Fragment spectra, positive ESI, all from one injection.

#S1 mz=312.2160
> 30 %: 85.0284 [C4H5O2+] 123.1167 [C9H15+ loss of C8H15NO4] 312.2159 [C17H30NO4+ precursor] | 10–30 %: 60.0812 [C3H10N+] 253.1432 [C14H21O4+ loss of C3H9N] | ≤ 10 %: 67.0545 [C5H7+] 81.0699 [C6H9+] 86.0317 93.0698 [C7H9+] 144.1018 151.1117 [C10H15O+ loss of C7H15NO3] 169.1223
Call: acylcarnitine; CAR 10:2; C17H29NO4; [M+H]+. RT = 3.6 min

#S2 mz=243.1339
> 30 %: 84.0444 [C4H6NO+ loss of C7H13NO3] 86.0965 [C5H12N+ loss of C6H7NO4] 129.0658 [C5H9N2O2+ loss of C6H10O2] 132.1018 [C6H14NO2+ loss of C5H5NO2] 197.1284 [C10H17N2O2+ loss of CH2O2] | 10–30 %: 130.0498 243.1338 [C11H19N2O4+ precursor] | ≤ 10 %: 69.0702 [C5H9+ loss of C6H10N2O4] 87.0996 114.0913 [C6H12NO+ loss of C5H7NO3] 147.0764 169.1334 [C9H17N2O+ loss of C2H2O3] 198.1317 225.1234 [C11H17N2O3+ loss of H2O]
Call: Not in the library, but it fragments like Pyroglutamylvaline (CC(C)C(NC(=O)C1CCC(=O)N1)C(=O)O) offset by +14.0157 = +CH2. 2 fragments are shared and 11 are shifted. Formula C11H18N2O4, [M+H]+. Reads as one more CH2 (methylated form or homolog). Treat the relationship as a lead only. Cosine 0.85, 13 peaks. RT = 1.9 min

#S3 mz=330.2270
> 30 %: 85.0285 [C4H5O2+] 86.0965 [C5H12N+] 330.2272 [C17H32NO5+ precursor] | 10–30 %: 60.0812 [C3H10N+] 70.0654 [C4H8N+] 72.0810 [C4H10N+] 84.0444 [C4H6NO+] 84.0809 [C5H10N+] 109.1012 [C8H13+] 110.0713 129.1022 133.1011 [C10H13+ loss of C7H19NO5] 151.1118 [C10H15O+ loss of C7H17NO4] | ≤ 10 %: 55.0547 60.0449 67.0545 [C5H7+] 69.0702 81.0700 [C6H9+] 86.0317 91.0542 93.0699 107.0854 [C8H11+] 120.0808 [C8H10N+] 123.1169 [C9H15+] 129.0658 130.0498 [C5H8NO3+] 130.0867 136.0757 [C8H10NO+ loss of C9H22O4] 144.1018 150.0993 165.0908 [C10H13O2+ loss of C7H19NO3] 182.1175 201.1231 223.1550 251.1502 253.1439 [C14H21O4+ loss of C3H11NO]
Call: CAR 10:1;O, C17H31NO5, [M+H]+; acylcarnitine by its class-specific fragments. RT = 2.8 min

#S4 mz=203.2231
> 30 %: 112.1121 129.1386 [C7H17N2+ loss of C3H10N2] | 10–30 %: 84.0809 [C5H10N+ loss of C5H17N3] 203.2231 [C10H27N4+ precursor] | ≤ 10 %: 58.0656 [C3H8N+ loss of C7H19N3] 70.0654 [C4H8N+ loss of C6H19N3] 72.0811 [C4H10N+ loss of C6H17N3] 85.0285 86.0965 130.1423 132.1018 186.0552
Call: Level 2: Spermine | C10H26N4 | [M+H]+ | NCCCNCCCCNCCCN. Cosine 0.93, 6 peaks. RT = 1.0 min

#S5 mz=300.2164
> 30 %: 85.0285 [C4H5O2+] 300.2162 [C16H30NO4+ precursor] | 10–30 %: 139.1116 [C9H15O+ loss of C7H15NO3] 241.1432 [C13H21O4+ loss of C3H9N] | ≤ 10 %: 60.0812 [C3H10N+] 69.0702 [C5H9+] 72.0810 84.0809 [C5H10N+] 86.0318 86.0965 111.1168 [C8H15+ loss of C8H15NO4] 121.1012 144.1021 171.0652
Call: Level 3: CAR 9:1 | C16H29NO4 | [M+H]+. RT = 3.7 min

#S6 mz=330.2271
> 30 %: 85.0285 [C4H5O2+] 330.2271 [C17H32NO5+ precursor] | 10–30 %: 123.1167 [C9H15+] 253.1432 [C14H21O4+ loss of C3H11NO] | ≤ 10 %: 60.0812 [C3H10N+] 67.0545 [C5H7+] 81.0700 [C6H9+] 86.0317 109.1012 [C8H13+] 133.1011 141.1273 [C9H17O+ loss of C8H15NO4] 144.1018 151.1117 [C10H15O+ loss of C7H17NO4] 157.0496 [C7H9O4+ loss of C10H23NO] 169.1223 271.1534
Call: CAR 10:1;O, C17H31NO5, [M+H]+; acylcarnitine by its class-specific fragments. RT = 3.3 min

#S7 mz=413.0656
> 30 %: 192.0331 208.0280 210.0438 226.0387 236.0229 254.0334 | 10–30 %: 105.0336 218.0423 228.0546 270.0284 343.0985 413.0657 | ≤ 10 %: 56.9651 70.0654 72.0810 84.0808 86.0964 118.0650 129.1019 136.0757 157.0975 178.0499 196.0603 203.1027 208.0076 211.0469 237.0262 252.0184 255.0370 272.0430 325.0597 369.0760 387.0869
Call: Not annotated. RT = 1.4 min

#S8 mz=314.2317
> 30 %: 85.0285 [C4H5O2+] 314.2319 [C17H32NO4+ precursor] | 10–30 %: 60.0812 [C3H10N+] 153.1274 [C10H17O+ loss of C7H15NO3] 255.1588 [C14H23O4+ loss of C3H9N] | ≤ 10 %: 69.0702 [C5H9+] 81.0700 [C6H9+] 86.0317 93.0698 95.0854 109.1012 111.1168 135.1167 [C10H15+ loss of C7H17NO4] 144.1018
Call: Lipid: CAR 10:1 (C17H31NO4, [M+H]+). RT = 4.1 min

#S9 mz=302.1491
> 30 %: 159.0917 [C10H11N2+ loss of C6H9NO3] 285.1228 [C16H17N2O3+ loss of NH3] | 10–30 %: 70.0654 85.0285 86.0965 99.0804 114.0549 116.0706 130.0651 132.0808 [C9H10N+ loss of C7H10N2O3] 143.1179 144.0808 [C10H10N+ loss of C6H10N2O3] 170.0600 [C11H8NO+ loss of C5H12N2O2] | ≤ 10 %: 60.0812 71.0858 72.0811 81.0700 84.0809 110.0713 125.0709 129.1021 132.1017 160.0954 171.0765 171.1125 172.0757 257.1281 [C15H17N2O2+ loss of CH3NO] 286.1261 302.1495 [C16H20N3O3+ precursor]
Call: Formula C16H19N3O3, ion [M+H]+. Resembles trp-pro (NC(Cc1c[nH]c2ccccc12)C(=O)N1CCCC1C(=O)O) but not peak for peak; possibly an isomer. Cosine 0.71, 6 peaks. RT = 2.5 min

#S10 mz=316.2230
> 30 %: 86.0965 [C5H12N+] 157.1336 [C8H17N2O+ loss of C7H13NO3] | 10–30 %: 70.0654 [C4H8N+] 129.1021 [C6H13N2O+ loss of C9H17NO3] 132.1019 [C6H14NO2+ loss of C9H16N2O2] 185.1284 [C9H17N2O2+ loss of C6H13NO2] | ≤ 10 %: 72.0810 84.0445 [C4H6NO+] 84.0808 [C5H10N+] 87.0998 120.0807 [C8H10N+ loss of C7H20N2O4] 158.1370 203.1390 229.1545 245.1857
Call: C15H30N3O4+; most likely C15H29N3O4 as [M+H]+. No structure assigned. RT = 2.7 min.
Ranked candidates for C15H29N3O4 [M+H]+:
- 0.08 Ala-Ile-Ile, CCC(C)C(NC(=O)C(NC(=O)C(C)N)C(C)CC)C(=O)O
- 0.06 Ala-Ile-Leu, CCC(C)C(NC(=O)C(C)N)C(=O)NC(CC(C)C)C(=O)O
- 0.05 Ala-Leu-Ile, CCC(C)C(NC(=O)C(CC(C)C)NC(=O)C(C)N)C(=O)O
- 0.03 Ala-Leu-Leu, CC(C)CC(NC(=O)C(CC(C)C)NC(=O)C(C)N)C(=O)O
- 0.78 none of these

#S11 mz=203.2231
> 30 %: 112.1121 129.1386 [C7H17N2+ loss of C3H10N2] | 10–30 %: 203.2232 [C10H27N4+ precursor] | ≤ 10 %: 58.0656 [C3H8N+ loss of C7H19N3] 72.0810 [C4H10N+ loss of C6H17N3] 84.0809 [C5H10N+ loss of C5H17N3] 85.0285 86.0965 113.1156 130.1423
Call: Level 2: Spermine | C10H26N4 | [M+H]+ | NCCCNCCCCNCCCN. (Organonitrogen compounds). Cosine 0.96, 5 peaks. RT = 2.0 min

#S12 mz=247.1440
> 30 %: 60.0812 [C3H10N+ protonated trimethylamine] 146.0600 [C9H8NO+ loss of C5H11NO] 188.0705 [C11H10NO2+ loss of C3H9N] | ≤ 10 %: 85.0285 118.0650 [C8H8N+ loss of C6H11NO2] 144.0807 [C10H10N+ loss of C4H9NO2] 170.0599 [C11H8NO+ loss of C3H11NO] 189.0739 247.1442 [C14H19N2O2+ precursor]
Call: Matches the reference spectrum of Hypaphorine. Formula C14H18N2O2, ion [M+H]+, structure C[N+](C)(C)C(Cc1c[nH]c2ccccc12)C(=O)[O-]. Class: Carboxylic acids and derivatives. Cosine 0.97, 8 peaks. RT = 1.2 min

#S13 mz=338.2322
> 30 %: 85.0285 [C4H5O2+] 338.2324 [C19H32NO4+ precursor] | 10–30 %: 60.0812 [C3H10N+] 149.1326 [C11H17+ loss of C8H15NO4] 279.1588 [C16H23O4+ loss of C3H9N] | ≤ 10 %: 79.0544 [C6H7+] 81.0700 86.0318 93.0699 [C7H9+] 107.0856 135.1168 144.1019 157.0497 159.1169 177.1275 [C12H17O+ loss of C7H15NO3] 195.1380
Call: Fragments are those of a acylcarnitine. Mass fits CAR 12:3, C19H31NO4, as [M+H]+. RT = 4.3 min

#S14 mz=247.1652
> 30 %: 74.0603 [C3H8NO+ loss of C8H15NO3] 86.0965 [C5H12N+ loss of C6H11NO4] 146.1176 [C7H16NO2+ loss of C4H7NO2] | 10–30 %: 84.0809 [C5H10N+ loss of C6H13NO4] 187.1441 [C9H19N2O2+ loss of C2H4O2] 247.1652 [C11H23N2O4+ precursor] | ≤ 10 %: 56.0499 [C3H6N+ loss of C8H17NO4] 58.0656 [C3H8N+ loss of C8H15NO4] 70.0654 [C4H8N+ loss of C7H15NO4] 72.0810 [C4H10N+ loss of C7H13NO4] 84.0445 [C4H6NO+ loss of C7H17NO3] 101.0709 [C4H9N2O+ loss of C7H14O3] 109.0647 120.0808 [C8H10N+ loss of C3H13NO4] 129.1023 [C6H13N2O+ loss of C5H10O3] 130.0497 131.0532 147.1211 169.1336 [C9H17N2O+ loss of C2H6O3] 170.0595 171.0638 212.1646 215.1386 [C10H19N2O3+ loss of CH4O] 229.1544 [C11H21N2O3+ loss of H2O] 230.1752
Call: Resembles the [M+H]+ spectrum of Thr-Ile (CCC(C)C(NC(=O)C(N)C(C)O)C(=O)O, m/z 233.1496); the precursor differs by +CH2. (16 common, 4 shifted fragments) So [M+H]+ of C11H22N2O4. Probably one more CH2 (methylated form or homolog); the site is not known. Treat the relationship as a lead only. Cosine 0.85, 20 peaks. RT = 2.1 min

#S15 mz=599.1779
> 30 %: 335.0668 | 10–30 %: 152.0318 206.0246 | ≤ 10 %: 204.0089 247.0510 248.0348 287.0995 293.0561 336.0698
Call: Not annotated. RT = 1.5 min

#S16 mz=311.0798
> 30 %: 108.0443 [C6H6NO+] 156.0113 [C6H6NO2S+ loss of C6H9N3O2] 156.0768 [C6H10N3O2+ loss of C6H5NO2S] 311.0801 [C12H15N4O4S+ precursor] | 10–30 %: 92.0494 [C6H6N+] 218.0230 [C6H8N3O4S+ loss of C6H7N] 245.1031 [C12H13N4O2+ loss of H2O2S] | ≤ 10 %: 85.0284 110.0600 [C6H8NO+] 127.0501 [C5H7N2O2+ loss of C7H8N2O2S] 154.0612 [C6H8N3O2+ loss of C6H7NO2S] 155.0689 157.0148 157.0805 173.0581 230.0797
Call: Putatively Sulfadimethoxine (C12H14N4O4S, [M+H]+): COc1cc(NS(=O)(=O)c2ccc(N)cc2)nc(OC)n1 The isomer Sulfadoxine (COc1ncnc(NS(=O)(=O)c2ccc(N)cc2)c1OC) fits about as well. Compound class: Benzene and substituted derivatives. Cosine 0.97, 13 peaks. RT = 3.6 min

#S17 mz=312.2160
> 30 %: 85.0284 [C4H5O2+] | 10–30 %: 253.1431 [C14H21O4+ loss of C3H9N] 312.2161 [C17H30NO4+ precursor] | ≤ 10 %: 60.0812 [C3H10N+] 67.0545 [C5H7+] 81.0700 [C6H9+] 95.0491 123.1167 [C9H15+ loss of C8H15NO4] 133.1010 144.1019 151.1117 [C10H15O+ loss of C7H15NO3]
Call: acylcarnitine; CAR 10:2; C17H29NO4; [M+H]+. RT = 4.1 min

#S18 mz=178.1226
> 30 %: 119.0492 [C8H7O+ loss of C3H9N] 178.1226 [C11H16NO+ precursor] | 10–30 %: 58.0656 [C3H8N+ loss of C8H8O] 91.0541 [C7H7+ loss of C4H9NO] | ≤ 10 %: 69.0702 73.0286 84.0608 88.0217 95.0854 102.9483 116.9054 132.0808 132.9600 133.1013 [C10H13+ loss of CH3NO] 146.0489 155.9749 159.1168 160.0889 163.8404 172.9521
Call: Composition C11H16NO+; not identified further. RT = 4.2 min.
Ranked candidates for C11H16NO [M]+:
- 0.34 (3-formylphenyl)methyl-trimethylazanium, C[N+](C)(C)Cc1cccc(C=O)c1
- 0.27 (2-formylphenyl)methyl-trimethylazanium, C[N+](C)(C)Cc1ccccc1C=O
- 0.16 trimethyl(phenacyl)azanium, C[N+](C)(C)CC(=O)c1ccccc1
- 0.04 (4-formylphenyl)methyl-trimethylazanium, C[N+](C)(C)Cc1ccc(C=O)cc1
- 0.19 none of these

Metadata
Organism or sample type: Homo sapiens
Acquired on: Q Exactive
Study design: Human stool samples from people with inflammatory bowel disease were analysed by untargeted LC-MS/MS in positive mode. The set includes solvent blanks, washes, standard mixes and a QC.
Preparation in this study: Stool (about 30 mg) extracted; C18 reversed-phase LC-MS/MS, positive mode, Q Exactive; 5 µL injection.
Material: feces
Method: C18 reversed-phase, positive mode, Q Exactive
Clinical group: inflammatory bowel disease
Project: SEED - Hyperbaric
Accession: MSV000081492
